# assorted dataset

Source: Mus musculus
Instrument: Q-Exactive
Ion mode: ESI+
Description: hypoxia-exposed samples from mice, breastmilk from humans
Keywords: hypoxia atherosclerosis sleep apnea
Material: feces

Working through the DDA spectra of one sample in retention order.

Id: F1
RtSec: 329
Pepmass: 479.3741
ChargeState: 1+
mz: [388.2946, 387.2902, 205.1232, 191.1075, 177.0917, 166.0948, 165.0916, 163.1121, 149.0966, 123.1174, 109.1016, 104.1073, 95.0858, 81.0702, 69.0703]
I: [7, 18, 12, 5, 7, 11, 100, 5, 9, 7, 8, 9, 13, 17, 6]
ion: [null, null, "C13H17O2+", "C12H15O2+", "C11H13O2+", null, "C10H13O2+", "C11H15O+", "C10H13O+", "C9H15+", "C8H13+", null, "C7H11+", "C6H9+", "C5H9+"]
Call: C29H51O5+; most likely C29H50O5 as [M+H]+. No structure assigned.
Possible structures for C29H50O5 [M+H]+ (probability): Cc1c(C)c2c(c(C)c1O)CCC(C)(CCCC(C)CCCC(C)(O)CCC(O)C(C)(C)O)O2 30% | CCC(O)C(O)CCC(C)(O)CCCC(C)CCCC1(C)CCc2c(C)c(O)c(C)c(C)c2O1 6% | Cc1c(C)c2c(c(C)c1O)CCC(C)(CCCC(CO)CCCC(CO)CCCC(C)CO)O2 5% | other 59%

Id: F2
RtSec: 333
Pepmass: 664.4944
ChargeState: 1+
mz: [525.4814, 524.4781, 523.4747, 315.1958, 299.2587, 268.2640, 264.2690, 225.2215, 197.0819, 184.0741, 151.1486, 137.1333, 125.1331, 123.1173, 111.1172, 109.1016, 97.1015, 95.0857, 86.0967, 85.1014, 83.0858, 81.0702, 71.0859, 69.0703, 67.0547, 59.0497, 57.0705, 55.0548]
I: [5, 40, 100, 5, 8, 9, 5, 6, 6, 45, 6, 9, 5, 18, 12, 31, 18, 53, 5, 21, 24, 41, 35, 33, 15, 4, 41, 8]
ion: [null, null, "C33H63O4+", "C20H27O3+", "C18H35O3+", "C17H34NO+", "C18H34N+", "C15H29O+", "C10H13O4+", "C5H15NO4P+", "C11H19+", "C10H17+", "C9H17+", "C9H15+", "C8H15+", "C8H13+", "C7H13+", "C7H11+", "C5H12N+", "C6H13+", "C6H11+", "C6H9+", "C5H11+", "C5H9+", "C5H7+", "C3H7O+", "C4H9+", "C4H7+"]
Call: Composition C35H71NO8P+; not identified further.

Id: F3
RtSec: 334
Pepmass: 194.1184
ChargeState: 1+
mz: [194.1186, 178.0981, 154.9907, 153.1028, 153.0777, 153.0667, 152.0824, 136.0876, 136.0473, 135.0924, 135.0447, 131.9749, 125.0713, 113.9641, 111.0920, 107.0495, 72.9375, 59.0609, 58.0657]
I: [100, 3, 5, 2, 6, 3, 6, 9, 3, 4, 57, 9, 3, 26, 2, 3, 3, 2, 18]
ion: ["C11H16NO2+ precursor", null, null, null, null, null, null, null, null, null, "C8H7O2+", null, null, null, null, "C7H7O+", null, null, "C3H8N+"]
Call: Composition C11H16NO2+; not identified further. May be an in-source fragment.

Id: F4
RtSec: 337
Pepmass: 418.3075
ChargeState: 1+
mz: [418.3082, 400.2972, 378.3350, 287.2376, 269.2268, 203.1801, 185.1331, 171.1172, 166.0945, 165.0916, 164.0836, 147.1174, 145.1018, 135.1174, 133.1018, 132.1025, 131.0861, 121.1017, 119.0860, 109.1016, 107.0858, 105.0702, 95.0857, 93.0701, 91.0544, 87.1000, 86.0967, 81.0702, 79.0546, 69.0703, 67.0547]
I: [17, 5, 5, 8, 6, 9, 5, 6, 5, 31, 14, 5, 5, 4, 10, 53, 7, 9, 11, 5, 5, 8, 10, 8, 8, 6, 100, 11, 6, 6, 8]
ion: ["C24H40N3O3+ precursor", "C24H38N3O2+", null, "C20H31O+", "C20H29+", "C15H23+", "C14H17+", "C13H15+", null, "C10H13O2+", "C10H12O2+•", "C11H15+", "C11H13+", "C10H15+", "C10H13+", "C6H14NO2+", "C10H11+", "C9H13+", "C9H11+", "C8H13+", "C8H11+", "C8H9+", "C7H11+", "C7H9+", "C7H7+", null, "C5H12N+", "C6H9+", "C6H7+", "C5H9+", "C5H7+"]
Call: Best formula C24H39N3O3 as [M+H]+; not identified further.

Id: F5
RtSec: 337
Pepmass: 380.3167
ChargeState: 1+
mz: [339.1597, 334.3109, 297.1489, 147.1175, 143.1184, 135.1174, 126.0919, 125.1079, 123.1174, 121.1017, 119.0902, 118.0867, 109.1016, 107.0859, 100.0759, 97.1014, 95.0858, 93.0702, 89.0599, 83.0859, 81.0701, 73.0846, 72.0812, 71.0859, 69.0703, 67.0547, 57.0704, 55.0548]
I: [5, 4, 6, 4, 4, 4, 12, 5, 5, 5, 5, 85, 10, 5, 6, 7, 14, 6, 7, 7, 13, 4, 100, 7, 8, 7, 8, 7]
ion: [null, "C22H40NO+", null, "C11H15+", null, "C10H15+", "C7H12NO+", null, "C9H15+", "C9H13+", null, "C5H12NO2+", "C8H13+", "C8H11+", "C5H10NO+", "C7H13+", "C7H11+", "C7H9+", null, "C6H11+", "C6H9+", null, "C4H10N+", "C5H11+", "C5H9+", "C5H7+", "C4H9+", "C4H7+"]
Call: C23H42NO3+; most likely C23H41NO3 as [M+H]+. No structure assigned.

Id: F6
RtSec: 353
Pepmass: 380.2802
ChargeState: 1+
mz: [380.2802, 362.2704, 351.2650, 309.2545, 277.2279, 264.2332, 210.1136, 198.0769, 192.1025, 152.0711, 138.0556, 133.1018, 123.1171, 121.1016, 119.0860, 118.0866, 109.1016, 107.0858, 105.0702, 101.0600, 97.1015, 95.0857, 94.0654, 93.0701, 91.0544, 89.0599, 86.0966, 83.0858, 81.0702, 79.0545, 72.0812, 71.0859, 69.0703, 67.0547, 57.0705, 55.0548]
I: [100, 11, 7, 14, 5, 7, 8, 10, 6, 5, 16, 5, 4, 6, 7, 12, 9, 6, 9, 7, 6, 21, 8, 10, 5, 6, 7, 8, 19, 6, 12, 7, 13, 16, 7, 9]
ion: ["C22H38NO4+ precursor", "C22H36NO3+", null, null, null, "C17H30NO+", "C11H16NO3+", "C9H12NO4+", "C11H14NO2+", "C8H10NO2+", "C7H8NO2+", "C10H13+", "C9H15+", "C9H13+", "C9H11+", "C5H12NO2+", "C8H13+", "C8H11+", "C8H9+", "C5H9O2+", "C7H13+", "C7H11+", "C6H8N+", "C7H9+", "C7H7+", null, "C5H12N+", "C6H11+", "C6H9+", "C6H7+", "C4H10N+", "C5H11+", "C5H9+", "C5H7+", "C4H9+", "C4H7+"]
Call: Composition C22H38NO4+; not identified further.

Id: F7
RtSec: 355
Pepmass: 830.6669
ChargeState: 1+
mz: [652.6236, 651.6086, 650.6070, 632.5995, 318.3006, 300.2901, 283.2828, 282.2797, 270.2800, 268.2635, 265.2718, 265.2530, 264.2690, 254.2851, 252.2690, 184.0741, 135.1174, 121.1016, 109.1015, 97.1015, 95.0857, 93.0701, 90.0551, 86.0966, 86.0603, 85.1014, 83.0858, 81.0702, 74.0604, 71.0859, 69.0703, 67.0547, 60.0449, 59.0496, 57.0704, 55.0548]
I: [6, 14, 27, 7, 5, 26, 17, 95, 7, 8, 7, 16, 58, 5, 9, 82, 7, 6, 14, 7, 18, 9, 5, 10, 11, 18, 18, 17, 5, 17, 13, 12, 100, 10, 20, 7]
ion: ["C41H82NO4+", "C45H79O2+", null, "C41H78NO3+", "C18H40NO3+", "C18H38NO2+", null, "C18H36NO+", "C17H36NO+", "C17H34NO+", null, "C18H33O+", "C18H34N+", "C17H36N+", "C17H34N+", "C5H15NO4P+", "C10H15+", "C9H13+", "C8H13+", "C7H13+", "C7H11+", "C7H9+", "C3H8NO2+", "C5H12N+", "C4H8NO+", "C6H13+", "C6H11+", "C6H9+", "C3H8NO+", "C5H11+", "C5H9+", "C5H7+", "C2H6NO+", "C3H7O+", "C4H9+", "C4H7+"]
Call: Fragments are those of a phosphatidylcholine. Mass fits PC 39:1, C47H92NO8P, as [M+H]+. Sum composition; the individual chains are not resolved.

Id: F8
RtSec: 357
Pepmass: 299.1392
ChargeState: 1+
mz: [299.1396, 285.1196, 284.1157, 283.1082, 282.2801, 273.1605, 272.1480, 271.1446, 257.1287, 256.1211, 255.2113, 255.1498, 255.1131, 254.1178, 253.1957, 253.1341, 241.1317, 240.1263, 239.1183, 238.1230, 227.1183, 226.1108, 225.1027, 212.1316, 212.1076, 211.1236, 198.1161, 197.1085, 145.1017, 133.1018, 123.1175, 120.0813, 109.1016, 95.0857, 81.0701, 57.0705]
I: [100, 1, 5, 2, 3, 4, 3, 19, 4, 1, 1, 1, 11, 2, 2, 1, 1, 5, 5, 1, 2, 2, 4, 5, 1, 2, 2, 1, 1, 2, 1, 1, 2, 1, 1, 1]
ion: ["C17H19N2O3+ precursor", null, "C16H16N2O3+•", "C16H15N2O3+", null, null, null, "C16H19N2O2+", "C15H17N2O2+", null, null, "C16H19N2O+", "C15H15N2O2+", "C16H16NO2+", null, "C16H17N2O+", null, "C15H16N2O+•", "C15H15N2O+", "C16H16NO+", "C14H15N2O+", "C14H14N2O+•", "C14H13N2O+", "C14H16N2+•", "C14H14NO+", "C14H15N2+", null, "C13H13N2+", "C11H13+", "C10H13+", "C9H15+", "C8H10N+", "C8H13+", "C7H11+", "C6H9+", "C4H9+"]
Call: Ion formula probably C17H19N2O3+.

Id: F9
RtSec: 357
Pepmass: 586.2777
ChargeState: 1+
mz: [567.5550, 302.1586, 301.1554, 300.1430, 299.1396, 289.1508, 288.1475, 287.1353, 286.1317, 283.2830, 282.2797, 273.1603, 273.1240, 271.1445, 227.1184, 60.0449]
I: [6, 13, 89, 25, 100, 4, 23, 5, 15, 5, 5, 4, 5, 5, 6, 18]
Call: Not annotated.

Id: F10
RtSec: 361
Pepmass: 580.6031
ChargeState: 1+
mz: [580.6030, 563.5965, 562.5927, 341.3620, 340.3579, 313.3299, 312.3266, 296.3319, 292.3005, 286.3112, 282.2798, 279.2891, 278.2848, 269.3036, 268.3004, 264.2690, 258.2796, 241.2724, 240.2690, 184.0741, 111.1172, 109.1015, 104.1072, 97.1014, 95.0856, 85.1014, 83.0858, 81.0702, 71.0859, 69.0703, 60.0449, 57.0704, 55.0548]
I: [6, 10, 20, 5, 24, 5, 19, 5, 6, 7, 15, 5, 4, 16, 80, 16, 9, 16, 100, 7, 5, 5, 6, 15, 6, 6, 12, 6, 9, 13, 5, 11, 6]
ion: ["C38H78NO2+ precursor", null, "C38H76NO+", null, "C22H46NO+", null, "C20H42NO+", "C20H42N+", "C20H38N+", "C18H40NO+", "C18H36NO+", null, "C19H36N+", null, "C18H38N+", "C18H34N+", "C16H36NO+", null, "C16H34N+", null, "C8H15+", "C8H13+", "C5H14NO+", "C7H13+", "C7H11+", "C6H13+", "C6H11+", "C6H9+", "C5H11+", "C5H9+", "C2H6NO+", "C4H9+", "C4H7+"]
Call: C38H78NO2+; most likely C38H77NO2 as [M+H]+. No structure assigned.
Possible structures for C38H77NO2 [M+H]+ (probability): N-[(2S,3R)-3-hydroxyoctadecan-2-yl]icosanamide, CCCCCCCCCCCCCCCCCCCC(=O)NC(C)C(O)CCCCCCCCCCCCCCC 7% | CCCCCCCCCCCCCCCCCCCCCC(=O)NC(C)C(O)CCCCCCCCCCCCC (in silico) 5% | CCCCCCCCCCCCCCCCCCCCCC(=O)NC(O)CCCCCCCCCCCCCCC (in silico) 4% | other 84%

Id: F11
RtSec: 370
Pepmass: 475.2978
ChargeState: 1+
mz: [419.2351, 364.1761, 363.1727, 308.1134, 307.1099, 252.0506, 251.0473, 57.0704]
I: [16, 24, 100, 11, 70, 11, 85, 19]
ion: ["C24H36O4P+", null, "C20H28O4P+", null, "C16H20O4P+", null, "C12H12O4P+", "C4H9+"]
Call: C28H44O4P+; most likely C28H43O4P as [M+H]+. No structure assigned. Class: Organic phosphoric acids and derivatives.
Possible structures for C28H43O4P [M+H]+ (probability): bis(2,4-ditert-butylphenyl) hydrogen phosphate, CC(C)(C)c1ccc(OP(=O)(O)Oc2ccc(C(C)(C)C)cc2C(C)(C)C)c(C(C)(C)C)c1 30% | bis(2,6-ditert-butylphenyl) hydrogen phosphate, CC(C)(C)c1cccc(C(C)(C)C)c1OP(=O)(O)Oc1c(C(C)(C)C)cccc1C(C)(C)C 7% | CC(C)(C)CC(C)(C)c1ccc(OP(=O)(O)Oc2ccc(C(C)(C)CC(C)(C)C)cc2)cc1 4% | bis(3,5-ditert-butylphenyl) hydrogen phosphate, CC(C)(C)c1cc(OP(=O)(O)Oc2cc(C(C)(C)C)cc(C(C)(C)C)c2)cc(C(C)(C)C)c1 3% | other 56%

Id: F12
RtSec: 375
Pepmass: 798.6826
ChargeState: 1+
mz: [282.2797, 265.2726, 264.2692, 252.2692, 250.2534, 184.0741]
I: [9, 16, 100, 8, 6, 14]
ion: ["C18H36NO+", null, "C18H34N+", "C17H34N+", "C17H32N+", null]
Call: HexCer 18:1;O2/23:0, C47H91NO8, [M+H]+; hexosylceramide by its class-specific fragments.

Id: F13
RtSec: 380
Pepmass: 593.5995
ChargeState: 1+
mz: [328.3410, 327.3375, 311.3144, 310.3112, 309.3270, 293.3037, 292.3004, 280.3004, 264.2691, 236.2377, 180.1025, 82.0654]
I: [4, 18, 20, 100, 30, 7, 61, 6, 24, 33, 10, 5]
ion: [null, "C20H43N2O+", null, "C20H40NO+", "C20H41N2+", null, "C20H38N+", "C19H38N+", "C18H34N+", "C16H30N+", null, "C5H8N+"]
Call: C38H77N2O2+; most likely C38H76N2O2 as [M+H]+. No structure assigned.
Possible structures for C38H76N2O2 [M+H]+ (probability): N-(2-aminoethyl)-N-octadecanoyloctadecanamide, CCCCCCCCCCCCCCCCCC(=O)N(CCN)C(=O)CCCCCCCCCCCCCCCCC 39% | CCCCCCCCCCCCCCCCCC(=O)NCCNC(=O)CCCCCCCCCCCCCCCCC 18% | other 43%

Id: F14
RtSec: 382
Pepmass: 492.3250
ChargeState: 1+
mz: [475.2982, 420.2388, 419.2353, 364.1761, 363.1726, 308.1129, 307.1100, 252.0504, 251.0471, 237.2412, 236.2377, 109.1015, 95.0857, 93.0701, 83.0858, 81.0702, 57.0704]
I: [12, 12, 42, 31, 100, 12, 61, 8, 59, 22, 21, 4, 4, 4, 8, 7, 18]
ion: ["C28H44O4P+", null, "C24H36O4P+", null, "C20H28O4P+", null, "C16H20O4P+", null, "C12H12O4P+", null, "C16H30N+", "C8H13+", "C7H11+", "C7H9+", "C6H11+", "C6H9+", "C4H9+"]
Call: Composition C28H47NO4P+; not identified further.

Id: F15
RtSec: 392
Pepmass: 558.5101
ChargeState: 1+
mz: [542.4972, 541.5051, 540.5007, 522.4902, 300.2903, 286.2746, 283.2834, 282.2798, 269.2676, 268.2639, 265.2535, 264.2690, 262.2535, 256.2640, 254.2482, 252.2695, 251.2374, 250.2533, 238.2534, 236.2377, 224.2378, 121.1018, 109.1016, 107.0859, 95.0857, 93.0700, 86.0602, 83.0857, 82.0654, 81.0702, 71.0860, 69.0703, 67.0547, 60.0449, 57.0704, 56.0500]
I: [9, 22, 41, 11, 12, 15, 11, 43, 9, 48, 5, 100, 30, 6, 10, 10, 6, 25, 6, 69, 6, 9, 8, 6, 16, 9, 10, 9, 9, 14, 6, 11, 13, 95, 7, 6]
ion: [null, null, "C33H66NO4+", "C33H64NO3+", "C18H38NO2+", "C17H36NO2+", null, "C18H36NO+", null, "C17H34NO+", "C18H33O+", "C18H34N+", "C18H32N+", "C16H34NO+", "C16H32NO+", "C17H34N+", "C17H31O+", "C17H32N+", "C16H32N+", "C16H30N+", "C15H30N+", "C9H13+", "C8H13+", "C8H11+", "C7H11+", "C7H9+", "C4H8NO+", "C6H11+", "C5H8N+", "C6H9+", "C5H11+", "C5H9+", "C5H7+", "C2H6NO+", "C4H9+", "C3H6N+"]
Call: C33H68NO5+; most likely C33H67NO5 as [M+H]+. No structure assigned.

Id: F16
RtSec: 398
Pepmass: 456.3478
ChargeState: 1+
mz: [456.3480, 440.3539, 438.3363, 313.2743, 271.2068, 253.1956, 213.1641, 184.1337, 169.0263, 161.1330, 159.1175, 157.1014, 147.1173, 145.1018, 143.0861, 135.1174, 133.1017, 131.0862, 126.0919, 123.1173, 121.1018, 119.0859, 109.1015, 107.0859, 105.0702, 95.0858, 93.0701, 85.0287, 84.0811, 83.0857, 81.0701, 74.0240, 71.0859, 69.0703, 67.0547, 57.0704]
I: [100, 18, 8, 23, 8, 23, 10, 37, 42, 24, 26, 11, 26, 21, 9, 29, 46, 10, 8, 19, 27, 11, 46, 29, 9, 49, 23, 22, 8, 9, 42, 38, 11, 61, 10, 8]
ion: ["C29H46NO3+ precursor", null, "C29H44NO2+", "C19H37O3+", "C19H27O+", "C19H25+", "C16H21+", "C10H18NO2+", null, "C12H17+", "C12H15+", "C12H13+", "C11H15+", "C11H13+", "C11H11+", "C10H15+", "C10H13+", "C10H11+", "C7H12NO+", "C9H15+", "C9H13+", "C9H11+", "C8H13+", "C8H11+", "C8H9+", "C7H11+", "C7H9+", "C4H5O2+", "C5H10N+", "C6H11+", "C6H9+", "C2H4NO2+", "C5H11+", "C5H9+", "C5H7+", "C4H9+"]
Call: Composition C29H46NO3+; not identified further.

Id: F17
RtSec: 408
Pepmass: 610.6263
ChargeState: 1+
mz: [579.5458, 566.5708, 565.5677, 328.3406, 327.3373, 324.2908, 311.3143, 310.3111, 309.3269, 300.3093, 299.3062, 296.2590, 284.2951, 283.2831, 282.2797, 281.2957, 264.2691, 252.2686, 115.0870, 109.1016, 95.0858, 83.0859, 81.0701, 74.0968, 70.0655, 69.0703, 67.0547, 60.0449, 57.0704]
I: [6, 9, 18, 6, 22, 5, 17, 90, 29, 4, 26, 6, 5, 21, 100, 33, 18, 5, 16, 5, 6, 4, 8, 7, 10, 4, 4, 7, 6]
ion: [null, null, "C36H73N2O2+", null, "C20H43N2O+", "C20H38NO2+", null, "C20H40NO+", "C20H41N2+", null, "C18H39N2O+", "C18H34NO2+", "C18H38NO+", null, "C18H36NO+", "C18H37N2+", "C18H34N+", "C17H34N+", "C5H11N2O+", "C8H13+", "C7H11+", "C6H11+", "C6H9+", "C4H12N+", "C4H8N+", "C5H9+", "C5H7+", "C2H6NO+", "C4H9+"]
Call: Composition C38H80N3O2+; not identified further. This ion alone may not settle the call.

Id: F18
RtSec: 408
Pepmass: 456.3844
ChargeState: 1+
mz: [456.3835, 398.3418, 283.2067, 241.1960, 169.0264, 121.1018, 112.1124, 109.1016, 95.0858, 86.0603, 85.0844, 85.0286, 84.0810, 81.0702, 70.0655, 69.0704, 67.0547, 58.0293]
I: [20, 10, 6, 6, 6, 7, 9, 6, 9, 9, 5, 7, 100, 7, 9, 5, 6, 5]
ion: ["C30H50NO2+ precursor", "C27H44NO+", "C20H27O+", "C18H25+", null, "C9H13+", "C7H14N+", "C8H13+", "C7H11+", "C4H8NO+", null, "C4H5O2+", "C5H10N+", "C6H9+", "C4H8N+", "C5H9+", "C5H7+", "C2H4NO+"]
Call: Formula only (level 4): C30H49NO2, [M+H]+.
